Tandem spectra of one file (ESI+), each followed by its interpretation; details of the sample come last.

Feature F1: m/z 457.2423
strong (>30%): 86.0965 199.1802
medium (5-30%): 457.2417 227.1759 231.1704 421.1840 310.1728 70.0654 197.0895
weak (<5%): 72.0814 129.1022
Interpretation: Likely formula C22H34N4O5 ([M+Na]+, ion C22H34N4NaO5+). Class: Polypeptides. This ion alone may not settle the call. (p = 0.92). RT = 202 s

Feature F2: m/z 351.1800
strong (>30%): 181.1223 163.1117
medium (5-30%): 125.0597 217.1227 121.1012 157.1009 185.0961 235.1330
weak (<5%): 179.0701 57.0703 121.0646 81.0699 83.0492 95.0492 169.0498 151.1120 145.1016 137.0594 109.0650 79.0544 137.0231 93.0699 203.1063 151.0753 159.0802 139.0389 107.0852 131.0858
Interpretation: Best ion formula, uncertain: C19H27O6+. (p = 0.82). RT = 247 s.
Chance of each structure for C19H26O6 [M+H]+: CC(=CC=C(O)C(=O)O)C(=O)CCC1C(=O)CCC2(C)C(O)CCC12, p=0.24; none of these, p=0.76

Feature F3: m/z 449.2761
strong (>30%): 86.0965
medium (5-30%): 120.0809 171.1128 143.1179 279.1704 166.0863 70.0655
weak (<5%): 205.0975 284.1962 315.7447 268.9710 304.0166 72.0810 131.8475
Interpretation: Fragments: 279.1704 C15H23N2O3+, 171.1128 C8H15N2O2+, 166.0863 C9H12NO2+, 143.1179 C7H15N2O+, 120.0809 C8H10N+, 86.0965 C5H12N+. Likely formula C23H36N4O5 ([M+H]+, ion C23H37N4O5+). Class: Polypeptides. (p = 0.99). RT = 212 s

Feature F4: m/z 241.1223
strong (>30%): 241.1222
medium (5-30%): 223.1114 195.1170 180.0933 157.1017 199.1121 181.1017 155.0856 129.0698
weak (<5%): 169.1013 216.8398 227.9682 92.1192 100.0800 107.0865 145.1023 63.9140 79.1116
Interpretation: The ion is C16H17O2+. (p = 0.98). RT = 210 s

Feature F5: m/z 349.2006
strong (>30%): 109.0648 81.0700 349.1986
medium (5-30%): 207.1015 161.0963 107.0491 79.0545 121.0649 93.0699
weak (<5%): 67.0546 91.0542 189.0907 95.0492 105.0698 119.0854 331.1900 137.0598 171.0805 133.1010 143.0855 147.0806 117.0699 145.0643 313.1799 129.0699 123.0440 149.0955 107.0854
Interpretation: The ion is C20H29O5+. (p = 1.00). RT = 241 s

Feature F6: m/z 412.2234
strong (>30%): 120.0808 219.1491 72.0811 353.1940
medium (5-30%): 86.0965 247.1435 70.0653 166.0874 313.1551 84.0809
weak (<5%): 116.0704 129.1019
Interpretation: Peaks explained: 219.1491 C13H19N2O+, 120.0808 C8H10N+, 86.0965 C5H12N+, 72.0811 C4H10N+. Likely formula C23H29N3O4 ([M+H]+, ion C23H30N3O4+). (p = 0.97). RT = 202 s.
Chance of each structure for C23H29N3O4 [M+H]+: Val-Phe-Phe, CC(C)C(N)C(=O)NC(Cc1ccccc1)C(=O)NC(Cc1ccccc1)C(=O)O, p=0.30; Phe-Val-Phe, CC(C)C(NC(=O)C(N)Cc1ccccc1)C(=O)NC(Cc1ccccc1)C(=O)O, p=0.04; none of these, p=0.66

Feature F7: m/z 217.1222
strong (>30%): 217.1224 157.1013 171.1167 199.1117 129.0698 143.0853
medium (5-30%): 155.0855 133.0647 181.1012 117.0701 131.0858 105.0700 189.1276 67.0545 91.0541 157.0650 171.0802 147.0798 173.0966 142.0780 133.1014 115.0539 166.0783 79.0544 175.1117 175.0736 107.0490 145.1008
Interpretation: The ion is C14H17O2+. (p = 1.00). RT = 242 s

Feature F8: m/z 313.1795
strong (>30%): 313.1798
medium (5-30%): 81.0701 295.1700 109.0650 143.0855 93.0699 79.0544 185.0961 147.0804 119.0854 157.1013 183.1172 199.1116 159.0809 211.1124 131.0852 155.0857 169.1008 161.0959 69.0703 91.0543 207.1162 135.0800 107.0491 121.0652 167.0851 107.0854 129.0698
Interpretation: Fragments: 295.1700 C20H23O2+, 109.0650 C7H9O+, 81.0701 C6H9+. Formula only (level 4): ion C20H25O3+; adduct uncertain. RT = 237 s

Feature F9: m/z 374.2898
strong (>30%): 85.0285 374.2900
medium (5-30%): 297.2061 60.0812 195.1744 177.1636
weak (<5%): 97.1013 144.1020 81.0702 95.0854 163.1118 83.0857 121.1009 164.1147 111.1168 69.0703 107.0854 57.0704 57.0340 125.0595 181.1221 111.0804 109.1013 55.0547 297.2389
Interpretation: Fragments: 297.2061 C17H29O4+, 195.1744 C13H23O+, 177.1636 C13H21+, 85.0285 C4H5O2+, 60.0812 C3H10N+. Level 3: CAR 13:0;O | C20H39NO5 | [M+H]+. RT = 248 s

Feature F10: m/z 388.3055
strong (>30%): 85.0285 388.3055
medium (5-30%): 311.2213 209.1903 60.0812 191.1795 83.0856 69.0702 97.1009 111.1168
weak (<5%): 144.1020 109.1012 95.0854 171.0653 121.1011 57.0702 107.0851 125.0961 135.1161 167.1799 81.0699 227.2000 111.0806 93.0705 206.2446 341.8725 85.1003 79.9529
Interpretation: Fragments are those of a acylcarnitine. Mass fits CAR 14:0;O, C21H41NO5, as [M+H]+. RT = 260 s

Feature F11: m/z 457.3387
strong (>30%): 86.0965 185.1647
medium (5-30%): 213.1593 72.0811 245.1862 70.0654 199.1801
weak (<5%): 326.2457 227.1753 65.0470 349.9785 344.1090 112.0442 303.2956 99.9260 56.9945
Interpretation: Likely formula C23H44N4O5 ([M+H]+, ion C23H45N4O5+). (p = 0.98). RT = 210 s

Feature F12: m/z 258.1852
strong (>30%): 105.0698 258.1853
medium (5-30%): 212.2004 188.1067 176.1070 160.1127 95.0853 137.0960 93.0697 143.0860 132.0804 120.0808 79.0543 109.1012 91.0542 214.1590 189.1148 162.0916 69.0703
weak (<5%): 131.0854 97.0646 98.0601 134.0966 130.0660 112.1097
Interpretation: The ion is C17H24NO+. (p = 0.99). RT = 228 s

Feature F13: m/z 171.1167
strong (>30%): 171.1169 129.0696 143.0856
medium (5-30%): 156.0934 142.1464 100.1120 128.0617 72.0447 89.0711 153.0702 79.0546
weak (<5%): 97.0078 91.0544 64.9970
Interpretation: Fragments: 143.0856 C11H11+, 129.0696 C10H9+. The ion is C13H15+. (p = 0.99). RT = 254 s

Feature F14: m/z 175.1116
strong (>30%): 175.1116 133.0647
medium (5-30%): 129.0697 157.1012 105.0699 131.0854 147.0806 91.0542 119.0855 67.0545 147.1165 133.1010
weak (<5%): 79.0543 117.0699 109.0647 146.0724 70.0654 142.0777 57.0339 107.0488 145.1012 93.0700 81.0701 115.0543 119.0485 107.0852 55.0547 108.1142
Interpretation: The ion is C12H15O+. (p = 1.00). RT = 252 s

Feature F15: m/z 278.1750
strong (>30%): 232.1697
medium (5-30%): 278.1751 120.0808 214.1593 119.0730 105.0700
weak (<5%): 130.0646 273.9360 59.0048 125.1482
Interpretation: Peaks explained: 232.1697 C15H22NO+, 214.1593 C15H20N+, 130.0646 C9H8N+, 120.0808 C8H10N+, 105.0700 C8H9+. Likely formula C16H23NO3 ([M+H]+, ion C16H24NO3+). Class: Carboxylic acids and derivatives. (p = 0.99). RT = 217 s.
Chance of each structure for C16H23NO3 [M+H]+: CCCCCC(=O)CNC(Cc1ccccc1)C(=O)O (in silico), p=0.18; none of these, p=0.82

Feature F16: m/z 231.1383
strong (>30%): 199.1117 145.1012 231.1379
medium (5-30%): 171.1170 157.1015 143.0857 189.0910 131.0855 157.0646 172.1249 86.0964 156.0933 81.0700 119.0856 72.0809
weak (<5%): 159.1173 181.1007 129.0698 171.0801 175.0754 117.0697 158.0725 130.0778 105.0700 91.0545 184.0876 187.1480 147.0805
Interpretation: Main product ions: 199.1117 C14H15O+, 189.0910 C12H13O2+, 171.1170 C13H15+, 157.1015 C12H13+, 145.1012 C11H13+, 143.0857 C11H11+. The ion is C15H19O2+. (p = 1.00). RT = 209 s

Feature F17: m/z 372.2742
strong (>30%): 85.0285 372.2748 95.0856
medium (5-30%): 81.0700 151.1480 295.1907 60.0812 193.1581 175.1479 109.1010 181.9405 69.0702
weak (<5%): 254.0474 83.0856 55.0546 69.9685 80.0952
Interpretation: Fragment formulas: 95.0856 C7H11+, 85.0285 C4H5O2+, 81.0700 C6H9+. Lipid: CAR 13:1;O (C20H37NO5, [M+H]+). RT = 238 s

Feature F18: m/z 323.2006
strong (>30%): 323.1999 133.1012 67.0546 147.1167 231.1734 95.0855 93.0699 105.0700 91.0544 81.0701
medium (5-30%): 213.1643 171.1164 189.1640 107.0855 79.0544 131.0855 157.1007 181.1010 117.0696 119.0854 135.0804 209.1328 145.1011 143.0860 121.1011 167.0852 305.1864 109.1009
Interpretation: The ion is C22H27O2+. (p = 1.00). RT = 265 s

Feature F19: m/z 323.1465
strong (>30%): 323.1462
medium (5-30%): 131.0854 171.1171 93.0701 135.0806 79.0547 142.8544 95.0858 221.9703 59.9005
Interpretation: The ion is C15H24NaO6+. This ion alone may not settle the call. (p = 0.96). RT = 225 s

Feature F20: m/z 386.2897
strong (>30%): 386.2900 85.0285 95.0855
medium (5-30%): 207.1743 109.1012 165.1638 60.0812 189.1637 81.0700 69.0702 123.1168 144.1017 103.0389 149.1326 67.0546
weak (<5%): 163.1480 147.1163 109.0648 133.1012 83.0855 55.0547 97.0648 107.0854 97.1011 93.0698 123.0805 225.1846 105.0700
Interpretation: acylcarnitine; CAR 14:1;O; C21H39NO5; [M+H]+. RT = 250 s

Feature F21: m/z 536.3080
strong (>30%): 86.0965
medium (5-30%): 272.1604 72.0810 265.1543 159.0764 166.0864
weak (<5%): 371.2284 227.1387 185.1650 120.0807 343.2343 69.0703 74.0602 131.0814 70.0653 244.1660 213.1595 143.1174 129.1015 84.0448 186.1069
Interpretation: Likely formula C26H41N5O7 ([M+H]+, ion C26H42N5O7+). Class: Carboxylic acids and derivatives. (p = 1.00). RT = 199 s

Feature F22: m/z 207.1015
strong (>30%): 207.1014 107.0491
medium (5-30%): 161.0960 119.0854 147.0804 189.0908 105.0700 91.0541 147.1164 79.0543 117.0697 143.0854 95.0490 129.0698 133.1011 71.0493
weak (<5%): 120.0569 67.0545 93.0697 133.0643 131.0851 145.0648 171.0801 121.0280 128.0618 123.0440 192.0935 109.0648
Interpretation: Fragments: 161.0960 C11H13O+, 147.0804 C10H11O+, 119.0854 C9H11+, 107.0491 C7H7O+. The ion is C12H15O3+. (p = 1.00). RT = 240 s

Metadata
Source given for the study: environmental samples
Mass spectrometer: Q Exactive
Sample: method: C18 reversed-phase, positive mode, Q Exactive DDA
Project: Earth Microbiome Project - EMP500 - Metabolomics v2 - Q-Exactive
